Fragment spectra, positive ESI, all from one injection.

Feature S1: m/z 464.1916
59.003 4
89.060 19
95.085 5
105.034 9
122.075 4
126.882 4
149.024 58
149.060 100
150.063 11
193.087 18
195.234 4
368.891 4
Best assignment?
Likely formula C23H26O9 ([M+NH4]+, ion C23H30NO9+). Likely class: Benzene and substituted derivatives. It comes off at 257 s.
Candidates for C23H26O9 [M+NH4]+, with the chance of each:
- O=C(OCCOCCOC(=O)c1ccccc1C(=O)OCCOCCO)c1ccccc1 (in silico): 0.23
- not listed: 0.77
Annotated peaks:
- m/z 193.087 C11H13O3+
- m/z 149.060 C9H9O2+
- m/z 149.024 C8H5O3+
- m/z 105.034 C7H5O+
- m/z 95.085 C7H11+
- m/z 89.060 C4H9O2+

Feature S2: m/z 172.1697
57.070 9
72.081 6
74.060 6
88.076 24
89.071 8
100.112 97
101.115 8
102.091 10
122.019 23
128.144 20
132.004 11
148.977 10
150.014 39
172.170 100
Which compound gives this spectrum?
Likely formula C10H21NO ([M+H]+, ion C10H22NO+). It comes off at 266 s.
Candidates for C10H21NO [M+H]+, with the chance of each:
- N,N-Dimethyloctanamide, CCCCCCCC(=O)N(C)C: 0.08
- N-pentylpentanamide, CCCCCNC(=O)CCCC: 0.05
- Decanamide, CCCCCCCCCC(N)=O: 0.05
- not listed: 0.82
Annotated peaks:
- m/z 172.170 C10H22NO+ precursor
- m/z 128.144 C8H18N+ (loss of C2H4O)
- m/z 102.091 C5H12NO+ (loss of C5H10)
- m/z 100.112 C6H14N+ (loss of C4H8O)
- m/z 88.076 C4H10NO+ (loss of C6H12)
- m/z 74.060 C3H8NO+ (loss of C7H14)
- m/z 72.081 C4H10N+
- m/z 57.070 C4H9+

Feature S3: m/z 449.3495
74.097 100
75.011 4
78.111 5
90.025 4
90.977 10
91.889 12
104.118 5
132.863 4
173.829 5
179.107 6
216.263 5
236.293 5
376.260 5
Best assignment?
Unknown. It comes off at 280 s.

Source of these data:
Organism: Homo sapiens
Instrument: Q Exactive
Run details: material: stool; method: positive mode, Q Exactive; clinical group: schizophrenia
Project: Schizophrenia and aging study
MassIVE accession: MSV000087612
